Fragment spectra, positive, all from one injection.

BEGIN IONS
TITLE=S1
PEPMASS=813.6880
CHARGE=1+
104.107 5 C5H14NO+
124.999 9
166.056 5
184.073 100
226.969 5
284.881 4
395.296 5 C27H39O2+
644.011 4
813.686 36 precursor
END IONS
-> [M+H]+ of SM 42:2;O2, C47H93N2O6P (rule-based lipid annotation). Only the total of carbons and double bonds is known. RT 0.0 min.

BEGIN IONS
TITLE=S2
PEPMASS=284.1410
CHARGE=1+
130.065 100 C9H8N+
131.068 18
132.081 12 C9H10N+
159.091 7 C10H11N2+
170.060 14 C11H8NO+
267.112 4
284.138 61 precursor
END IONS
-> [M+H]+ of C16H17N3O2. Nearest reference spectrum cyclo(L-Trp-L-Pro), c1cccc2c(CC3NC(=O)C4CCCN4C3=O)c[nH]c12; the fit is partial, so an isomer is as likely. RT 4.0 min.

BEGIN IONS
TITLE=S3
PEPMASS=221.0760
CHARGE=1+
109.010 12 C6H5S+
117.058 2
124.020 2 C6H6NS+ loss of C5H7NO
135.012 3
136.020 17 C7H6NS+ (*c1nc2ccccc2s1)
137.027 2
144.066 3
149.017 2
150.037 22 C8H8NS+ loss of C3H5NO
151.037 3
163.034 2 C8H7N2S+ loss of C3H6O
175.030 4 C9H7N2S+ loss of C2H6O
176.037 2
177.048 43 C9H9N2S+ loss of C2H4O
178.050 5
203.065 2 C11H11N2S+ loss of H2O
221.074 100 precursor
END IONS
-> 2-(4-Morpholinyl)benzothiazole, C11H12N2OS, [M+H]+, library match (level 2). SMILES c1ccc2sc(N3CCOCC3)nc2c1. RT 5.2 min.

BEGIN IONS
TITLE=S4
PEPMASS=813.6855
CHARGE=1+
125.001 8
181.135 7
184.072 100 C5H15NO4P+
185.070 10
194.114 9
196.975 11
335.983 9
349.906 8
355.058 10
377.931 10
472.016 8
485.782 9
532.830 9
562.873 8
567.898 9
636.979 7
642.052 8
644.010 15
656.194 8
667.308 9
669.114 7
673.972 9
724.008 11
746.456 9
749.842 8
750.447 8
792.834 8
813.692 22 precursor
END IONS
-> SM 42:2;O2, C47H93N2O6P, [M+H]+; sphingomyelin by its class-specific fragments. Only the total of carbons and double bonds is known. RT 6.3 min.

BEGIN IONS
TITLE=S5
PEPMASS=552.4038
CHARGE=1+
104.106 17 C5H14NO+
112.050 15
124.999 27 C2H6O4P+
136.010 13
179.142 14 C12H19O+
184.074 92
215.091 15
225.117 13
240.100 14
256.267 25
271.102 13
281.001 12
281.058 14
320.958 11
321.086 16
327.228 13 C15H36O5P+
336.235 12
426.322 11
426.816 15
451.114 16
491.317 13
493.282 12
527.323 15
530.399 16
535.397 14
550.341 12
550.626 25
552.398 100 precursor
END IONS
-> [M+H]+ of LPC 20:0, C28H58NO7P (rule-based lipid annotation). RT 10.5 min.

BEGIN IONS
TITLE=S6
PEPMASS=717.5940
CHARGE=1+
95.087 17
125.002 13
134.997 13
155.013 22
184.074 100
185.069 12
227.101 12
230.974 12
240.961 11
315.194 10
327.228 16
330.222 11
390.283 11
401.202 16
413.256 12
415.251 18
426.836 14
497.929 11
509.040 11
572.923 17
577.502 13 C32H70N2O4P+
577.551 15
579.429 11
622.019 11
655.033 11
689.285 16
695.349 13
714.513 16
END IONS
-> Fragments are those of a sphingomyelin. Mass fits SM 35:1;O2, C40H81N2O6P, as [M+H]+. Only the total of carbons and double bonds is known. RT 10.6 min.

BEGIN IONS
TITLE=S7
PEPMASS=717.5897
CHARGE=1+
107.086 9 C8H11+
119.092 11
125.001 13 C2H6O4P+
136.114 8
167.145 8
172.116 8
183.120 8
184.073 100 C5H15NO4P+
185.075 10
191.008 7
194.167 8
233.081 8
264.280 8
300.208 8
345.104 13
359.026 11
365.131 7
373.216 12
426.318 8
429.072 8
439.127 8
455.215 8
483.251 8
514.316 9
551.440 8 C30H64O6P+
577.531 8
635.825 8
717.586 39 precursor
END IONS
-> sphingomyelin; SM 35:1;O2; C40H81N2O6P; [M+H]+. RT 11.7 min.

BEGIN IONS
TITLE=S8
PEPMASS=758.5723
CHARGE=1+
124.999 7 C2H6O4P+
172.115 12
184.073 100 C5H15NO4P+
185.077 8
306.279 5 C20H36NO+
399.189 14
406.296 4 C24H40NO4+
474.302 5
475.319 8 C25H48O6P+
476.314 4 C24H47NO6P+
477.335 13 C25H50O6P+
479.351 5 C25H52O6P+
758.566 47 precursor
END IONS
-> phosphatidylcholine; PC 34:2; C42H80NO8P; [M+H]+. RT 12.6 min.

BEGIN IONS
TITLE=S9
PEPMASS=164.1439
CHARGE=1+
93.070 3 C7H9+ loss of C4H9N
107.090 4
108.081 5 C7H10N+ loss of C4H8
120.081 16 C8H10N+ loss of C3H8
121.092 3
132.079 5
134.096 34 C9H12N+ loss of C2H6
135.104 56
136.107 5
137.104 3
146.097 6
147.094 5
148.111 10 C10H14N+ loss of CH4
149.118 14
150.123 5
150.962 4
162.125 8
164.143 100 precursor
END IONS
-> Likely formula C11H17N ([M+H]+, ion C11H18N+). Estimated probability 0.98. RT 13.5 min.

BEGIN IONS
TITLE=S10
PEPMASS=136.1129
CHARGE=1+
106.065 17 C7H8N+ loss of C2H6
108.080 3 C7H10N+ loss of C2H4
120.081 23 C8H10N+ loss of CH4
121.089 52
122.092 11
134.095 11
136.112 100 precursor
END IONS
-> Composition C9H14N+; not identified further. Estimated probability 1.00. RT 14.0 min.

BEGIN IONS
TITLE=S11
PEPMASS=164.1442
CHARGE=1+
106.063 2
107.075 2
120.079 4 C8H10N+ loss of C3H8
121.086 4
122.096 2 C8H12N+ loss of C3H6
130.074 2
134.096 21 C9H12N+ loss of C2H6
135.104 49
136.105 5
146.096 5
147.105 4
148.112 9 C10H14N+ loss of CH4
149.119 12
150.121 6
162.112 6
164.143 100 precursor
END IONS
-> Likely formula C11H17N ([M+H]+, ion C11H18N+). Estimated probability 0.97. RT 14.0 min.

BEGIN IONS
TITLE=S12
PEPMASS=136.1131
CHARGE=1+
91.053 2 C7H7+ loss of C2H7N
106.066 7 C7H8N+ loss of C2H6
120.083 11
121.089 49
122.093 8
134.098 10
136.113 100 precursor
END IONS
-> Composition C9H14N+; not identified further. Estimated probability 1.00. RT 14.5 min.

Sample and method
Organism or sample type: Streptococcus infantis
Acquired on: maXis
Run details: material: biofilm extract
Project: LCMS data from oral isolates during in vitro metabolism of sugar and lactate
Tags: oral bacteria
MassIVE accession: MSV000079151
